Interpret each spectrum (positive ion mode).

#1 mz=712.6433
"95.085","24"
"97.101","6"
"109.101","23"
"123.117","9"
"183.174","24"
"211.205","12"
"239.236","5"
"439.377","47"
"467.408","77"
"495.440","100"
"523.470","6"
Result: Level 3: TG 40:0 | C43H82O6 | [M+NH4]+. Only the total of carbons and double bonds is known. Retention time: 4045 s.
Fragment ions: 523.470 C33H63O4+; 495.440 C31H59O4+; 467.408 C29H55O4+; 439.377 C27H51O4+; 239.236 C16H31O+; 211.205 C14H27O+; 183.174 C12H23O+; 123.117 C9H15+; 109.101 C8H13+; 97.101 C7H13+; 95.085 C7H11+

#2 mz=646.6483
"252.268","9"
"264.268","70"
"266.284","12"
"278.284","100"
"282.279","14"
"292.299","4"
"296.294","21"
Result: Cer 43:1;O2, C43H85NO3, [M+H-H2O]+; ceramide by its class-specific fragments. Retention time: 3986 s.
Fragment ions: 296.294 C19H38NO+; 292.299 C20H38N+; 282.279 C18H36NO+; 278.284 C19H36N+; 266.284 C18H36N+; 264.268 C18H34N+; 252.268 C17H34N+

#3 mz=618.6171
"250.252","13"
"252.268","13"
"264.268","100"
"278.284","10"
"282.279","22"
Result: Fragments are those of a ceramide. Mass fits Cer 18:1;O2/23:0, C41H81NO3, as [M+H-H2O]+. Retention time: 3898 s.
Fragment ions: 282.279 C18H36NO+; 278.284 C19H36N+; 264.268 C18H34N+; 252.268 C17H34N+; 250.252 C17H32N+

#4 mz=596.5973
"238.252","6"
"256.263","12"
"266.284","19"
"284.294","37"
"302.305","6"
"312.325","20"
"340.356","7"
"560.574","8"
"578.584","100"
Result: Likely formula C38H77NO3 ([M+H]+, ion C38H78NO3+). Retention time: 3784 s.
Fragment ions: 578.584 C38H76NO2+ (H2O lost); 560.574 C38H74NO+ (2 H2O lost); 340.356 C22H46NO+; 312.325 C20H42NO+; 302.305 C18H40NO2+; 284.294 C18H38NO+; 266.284 C18H36N+; 256.263 C16H34NO+; 238.252 C16H32N+

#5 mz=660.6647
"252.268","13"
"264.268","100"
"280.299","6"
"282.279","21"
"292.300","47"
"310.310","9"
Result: Cer 44:1;O2, C44H87NO3, [M+H-H2O]+; ceramide by its class-specific fragments. Only the total of carbons and double bonds is known. Retention time: 4029 s.
Fragment ions: 310.310 C20H40NO+; 292.300 C20H38N+; 282.279 C18H36NO+; 280.299 C19H38N+; 264.268 C18H34N+; 252.268 C17H34N+

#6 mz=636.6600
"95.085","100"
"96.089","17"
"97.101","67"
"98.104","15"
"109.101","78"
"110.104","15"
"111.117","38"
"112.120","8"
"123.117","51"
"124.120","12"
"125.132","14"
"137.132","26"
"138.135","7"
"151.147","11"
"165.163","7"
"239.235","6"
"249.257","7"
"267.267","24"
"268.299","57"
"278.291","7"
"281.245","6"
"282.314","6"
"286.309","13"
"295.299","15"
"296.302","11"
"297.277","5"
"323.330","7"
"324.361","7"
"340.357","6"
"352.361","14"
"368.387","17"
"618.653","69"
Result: The ion is C42H86NO2+. Retention time: 4015 s.
Fragment ions: 618.653 C42H84NO+ (H2O lost); 368.387 C24H50NO+; 340.357 C22H46NO+; 324.361 C22H46N+; 323.330 C22H43O+; 297.277 C19H37O2+; 295.299 C20H39O+; 286.309 C18H40NO+; 282.314 C19H40N+; 281.245 C18H33O2+; 268.299 C18H38N+; 267.267 C18H35O+; 249.257 C18H33+; 239.235 C16H31O+; 165.163 C12H21+; 151.147 C11H19+; 137.132 C10H17+; 125.132 C9H17+; 123.117 C9H15+; 111.117 C8H15+; 109.101 C8H13+; 97.101 C7H13+; 95.085 C7H11+

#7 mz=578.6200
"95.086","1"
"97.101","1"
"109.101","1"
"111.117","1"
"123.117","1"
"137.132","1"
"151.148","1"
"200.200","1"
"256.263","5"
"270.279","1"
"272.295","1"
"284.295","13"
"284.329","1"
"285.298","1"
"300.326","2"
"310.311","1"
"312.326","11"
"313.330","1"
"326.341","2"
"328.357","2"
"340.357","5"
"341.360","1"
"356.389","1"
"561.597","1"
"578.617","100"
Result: Likely formula C39H79NO ([M+H]+, ion C39H80NO+). Retention time: 4058 s.
Fragment ions: 578.617 C39H80NO+ (precursor); 561.597 C39H77O+ (NH3 lost); 356.389 C23H50NO+; 340.357 C22H46NO+; 328.357 C21H46NO+; 326.341 C21H44NO+; 312.326 C20H42NO+; 310.311 C20H40NO+; 300.326 C19H42NO+; 284.329 C19H42N+; 284.295 C18H38NO+; 272.295 C17H38NO+; 270.279 C17H36NO+; 256.263 C16H34NO+; 200.200 C12H26NO+; 151.148 C11H19+; 137.132 C10H17+; 123.117 C9H15+; 111.117 C8H15+; 109.101 C8H13+; 97.101 C7H13+; 95.086 C7H11+
Possible structures for C39H79NO [M+H]+ (probability): nonatriacontanamide, CCCCCCCCCCCCCCCCCCCCCCCCCCCCCCCCCCCCCCC(N)=O 0.09; N-octadecylhenicosanamide, CCCCCCCCCCCCCCCCCCCCC(=O)NCCCCCCCCCCCCCCCCCC 0.06; CCCCCCCCCCCCCCCCCCCCCC(=O)NCCCCCCCCCCCCCCCCC (in silico) 0.04; CCCCCCCCCCCCCCCCCCCNC(=O)CCCCCCCCCCCCCCCCCCC (in silico) 0.04; none of these 0.77

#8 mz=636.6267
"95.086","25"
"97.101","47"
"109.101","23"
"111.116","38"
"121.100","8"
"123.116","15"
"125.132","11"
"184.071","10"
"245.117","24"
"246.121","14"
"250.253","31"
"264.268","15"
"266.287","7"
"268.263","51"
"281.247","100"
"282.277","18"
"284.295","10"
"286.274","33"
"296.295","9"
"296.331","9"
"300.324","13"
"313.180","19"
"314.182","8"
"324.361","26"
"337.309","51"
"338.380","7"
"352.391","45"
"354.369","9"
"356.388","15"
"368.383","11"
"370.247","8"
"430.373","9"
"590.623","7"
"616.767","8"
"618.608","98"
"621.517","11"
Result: Lipid Cer 41:1;O2 (C41H81NO3, [M+H]+); chains and positions are not fixed. Retention time: 3899 s.
Fragment ions: 590.623 C40H80NO+ (CH2O2 lost); 356.388 C23H50NO+; 354.369 C23H48NO+; 352.391 C24H50N+; 338.380 C23H48N+; 337.309 C22H41O2+; 324.361 C22H46N+; 300.324 C19H42NO+; 296.331 C20H42N+; 296.295 C19H38NO+; 286.274 C17H36NO2+; 284.295 C18H38NO+; 282.277 C18H36NO+; 281.247 C18H33O2+; 268.263 C17H34NO+; 264.268 C18H34N+; 250.253 C17H32N+; 125.132 C9H17+; 123.116 C9H15+; 121.100 C9H13+; 111.116 C8H15+; 109.101 C8H13+; 97.101 C7H13+; 95.086 C7H11+

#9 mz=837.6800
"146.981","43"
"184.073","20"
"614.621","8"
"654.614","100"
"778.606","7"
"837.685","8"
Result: Likely formula C47H95N2O6P ([M+Na]+, ion C47H95N2NaO6P+). Class: Sphingolipids. Retention time: 3855 s.
Fragment ions: 837.685 C47H95N2NaO6P+ (precursor); 778.606 C44H86NNaO6P+ (C3H9N lost); 146.981 C2H5NaO4P+

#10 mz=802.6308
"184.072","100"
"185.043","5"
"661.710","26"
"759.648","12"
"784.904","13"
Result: PC 37:1, C45H88NO8P, [M+H]+; phosphatidylcholine by its class-specific fragments. Only the total of carbons and double bonds is known. Retention time: 3768 s.
Fragment ions: 185.043 C8H9O5+; 184.072 C5H15NO4P+

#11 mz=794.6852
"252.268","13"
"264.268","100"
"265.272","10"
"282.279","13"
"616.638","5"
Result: Likely formula C48H93NO8 ([M+H-H2O]+, ion C48H92NO7+). Retention time: 3826 s.
Fragment ions: 616.638 C42H82NO+; 282.279 C18H36NO+; 264.268 C18H34N+; 252.268 C17H34N+

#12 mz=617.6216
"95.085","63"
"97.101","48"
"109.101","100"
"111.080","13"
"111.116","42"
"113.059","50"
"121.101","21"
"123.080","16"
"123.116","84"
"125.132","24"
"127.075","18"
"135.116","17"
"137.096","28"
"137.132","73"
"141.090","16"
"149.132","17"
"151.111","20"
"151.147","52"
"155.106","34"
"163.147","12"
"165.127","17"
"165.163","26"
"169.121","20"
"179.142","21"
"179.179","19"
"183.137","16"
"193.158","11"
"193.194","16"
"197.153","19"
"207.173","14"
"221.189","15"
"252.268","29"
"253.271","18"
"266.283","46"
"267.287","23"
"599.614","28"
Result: Formula only (level 4): ion C42H81O2+; adduct uncertain. Retention time: 3994 s.
Fragment ions: 599.614 C42H79O+ (H2O lost); 221.189 C15H25O+; 207.173 C14H23O+; 197.153 C12H21O2+; 193.194 C14H25+; 193.158 C13H21O+; 183.137 C11H19O2+; 179.179 C13H23+; 179.142 C12H19O+; 169.121 C10H17O2+; 165.163 C12H21+; 165.127 C11H17O+; 163.147 C12H19+; 155.106 C9H15O2+; 151.147 C11H19+; 151.111 C10H15O+; 149.132 C11H17+; 141.090 C8H13O2+; 137.132 C10H17+; 137.096 C9H13O+; 135.116 C10H15+; 127.075 C7H11O2+; 125.132 C9H17+; 123.116 C9H15+; 123.080 C8H11O+; 121.101 C9H13+; 113.059 C6H9O2+; 111.116 C8H15+; 111.080 C7H11O+; 109.101 C8H13+; 97.101 C7H13+; 95.085 C7H11+

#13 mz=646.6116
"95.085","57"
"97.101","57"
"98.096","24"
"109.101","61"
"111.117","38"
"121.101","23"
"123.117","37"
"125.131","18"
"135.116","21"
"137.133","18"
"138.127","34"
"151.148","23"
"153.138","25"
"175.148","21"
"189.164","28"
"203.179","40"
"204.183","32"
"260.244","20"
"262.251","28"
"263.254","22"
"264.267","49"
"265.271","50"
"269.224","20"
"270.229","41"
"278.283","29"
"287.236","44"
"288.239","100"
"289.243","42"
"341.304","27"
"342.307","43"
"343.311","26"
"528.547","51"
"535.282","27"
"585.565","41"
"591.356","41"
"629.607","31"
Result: Level 3: Cer 42:3;O2 | C42H79NO3 | [M+H]+. Retention time: 3763 s.
Fragment ions: 528.547 C37H70N+; 341.304 C21H41O3+; 287.236 C20H31O+; 278.283 C19H36N+; 269.224 C20H29+; 264.267 C18H34N+; 262.251 C18H32N+; 203.179 C15H23+; 189.164 C14H21+; 175.148 C13H19+; 151.148 C11H19+; 138.127 C9H16N+; 137.133 C10H17+; 135.116 C10H15+; 125.131 C9H17+; 123.117 C9H15+; 121.101 C9H13+; 111.117 C8H15+; 109.101 C8H13+; 98.096 C6H12N+; 97.101 C7H13+; 95.085 C7H11+

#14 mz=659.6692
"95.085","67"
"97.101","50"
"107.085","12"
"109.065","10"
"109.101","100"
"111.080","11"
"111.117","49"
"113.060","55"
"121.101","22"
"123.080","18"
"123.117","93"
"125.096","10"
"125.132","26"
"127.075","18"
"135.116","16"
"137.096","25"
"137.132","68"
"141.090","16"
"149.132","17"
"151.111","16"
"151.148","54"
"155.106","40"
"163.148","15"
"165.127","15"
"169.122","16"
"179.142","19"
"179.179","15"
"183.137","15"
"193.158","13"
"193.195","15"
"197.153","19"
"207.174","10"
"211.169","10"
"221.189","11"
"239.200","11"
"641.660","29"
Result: The ion is best explained as C45H87O2+. Retention time: 4063 s.
Fragment ions: 641.660 C45H85O+ (H2O lost); 239.200 C15H27O2+; 221.189 C15H25O+; 211.169 C13H23O2+; 207.174 C14H23O+; 197.153 C12H21O2+; 193.195 C14H25+; 193.158 C13H21O+; 183.137 C11H19O2+; 179.179 C13H23+; 179.142 C12H19O+; 169.122 C10H17O2+; 165.127 C11H17O+; 163.148 C12H19+; 155.106 C9H15O2+; 151.148 C11H19+; 151.111 C10H15O+; 149.132 C11H17+; 141.090 C8H13O2+; 137.132 C10H17+; 137.096 C9H13O+; 135.116 C10H15+; 127.075 C7H11O2+; 125.132 C9H17+; 125.096 C8H13O+; 123.117 C9H15+; 123.080 C8H11O+; 121.101 C9H13+; 113.060 C6H9O2+; 111.117 C8H15+; 111.080 C7H11O+; 109.101 C8H13+; 109.065 C7H9O+; 107.085 C8H11+; 97.101 C7H13+; 95.085 C7H11+

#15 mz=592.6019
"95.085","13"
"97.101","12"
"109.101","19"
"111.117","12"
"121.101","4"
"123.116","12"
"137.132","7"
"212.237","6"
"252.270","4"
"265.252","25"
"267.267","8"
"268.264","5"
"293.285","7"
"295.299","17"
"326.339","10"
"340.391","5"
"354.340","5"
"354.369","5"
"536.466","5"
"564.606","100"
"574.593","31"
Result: The ion is C39H78NO2+. Retention time: 3890 s.
Fragment ions: 574.593 C39H76NO+ (H2O lost); 564.606 C38H78NO+ (CO lost); 354.369 C23H48NO+; 340.391 C23H50N+; 326.339 C21H44NO+; 295.299 C20H39O+; 293.285 C20H37O+; 268.264 C17H34NO+; 267.267 C18H35O+; 265.252 C18H33O+; 212.237 C14H30N+; 137.132 C10H17+; 123.116 C9H15+; 121.101 C9H13+; 111.117 C8H15+; 109.101 C8H13+; 97.101 C7H13+; 95.085 C7H11+

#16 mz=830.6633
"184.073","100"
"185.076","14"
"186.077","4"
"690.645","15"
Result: Lipid: PC 39:1 (C47H92NO8P, [M+H]+). Only the total of carbons and double bonds is known. Retention time: 3983 s.
Fragment ions: 184.073 C5H15NO4P+

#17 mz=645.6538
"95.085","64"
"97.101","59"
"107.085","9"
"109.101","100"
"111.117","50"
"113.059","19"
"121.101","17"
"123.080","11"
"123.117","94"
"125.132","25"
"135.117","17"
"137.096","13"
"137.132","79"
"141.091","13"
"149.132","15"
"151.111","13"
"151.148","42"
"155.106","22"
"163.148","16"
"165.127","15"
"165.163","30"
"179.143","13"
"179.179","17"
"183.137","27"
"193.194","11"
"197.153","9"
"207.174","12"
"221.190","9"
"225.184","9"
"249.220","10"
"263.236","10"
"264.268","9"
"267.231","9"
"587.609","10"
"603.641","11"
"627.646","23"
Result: Tentative composition C44H85O2+. Retention time: 4039 s.
Fragment ions: 627.646 C44H83O+ (H2O lost); 603.641 C42H83O+ (C2H2O lost); 587.609 C41H79O+ (C3H6O lost); 267.231 C17H31O2+; 263.236 C18H31O+; 249.220 C17H29O+; 225.184 C14H25O2+; 221.190 C15H25O+; 207.174 C14H23O+; 197.153 C12H21O2+; 193.194 C14H25+; 183.137 C11H19O2+; 179.179 C13H23+; 179.143 C12H19O+; 165.163 C12H21+; 165.127 C11H17O+; 163.148 C12H19+; 155.106 C9H15O2+; 151.148 C11H19+; 151.111 C10H15O+; 149.132 C11H17+; 141.091 C8H13O2+; 137.132 C10H17+; 137.096 C9H13O+; 135.117 C10H15+; 125.132 C9H17+; 123.117 C9H15+; 123.080 C8H11O+; 121.101 C9H13+; 113.059 C6H9O2+; 111.117 C8H15+; 109.101 C8H13+; 107.085 C8H11+; 97.101 C7H13+; 95.085 C7H11+

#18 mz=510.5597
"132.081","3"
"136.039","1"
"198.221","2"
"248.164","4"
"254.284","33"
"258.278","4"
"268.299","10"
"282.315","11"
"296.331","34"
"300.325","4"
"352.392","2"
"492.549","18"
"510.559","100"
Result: The ion is C34H72NO+. Retention time: 3921 s.
Fragment ions: 510.559 C34H72NO+ (precursor); 492.549 C34H70N+ (H2O lost); 352.392 C24H50N+; 300.325 C19H42NO+; 296.331 C20H42N+; 282.315 C19H40N+; 268.299 C18H38N+; 258.278 C16H36NO+; 254.284 C17H36N+; 198.221 C13H28N+

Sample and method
Sample origin: Homo sapiens
Instrument: LTQ Orbitrap Velos
Study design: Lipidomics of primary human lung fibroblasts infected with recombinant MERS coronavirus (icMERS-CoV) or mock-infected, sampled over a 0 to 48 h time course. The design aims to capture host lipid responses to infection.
Run details: method: lipidomics LC-MS/MS, HSST3 column, positive mode; material: primary lung fibroblasts; time: 48 h; treatment: icMERS-CoV infection
Data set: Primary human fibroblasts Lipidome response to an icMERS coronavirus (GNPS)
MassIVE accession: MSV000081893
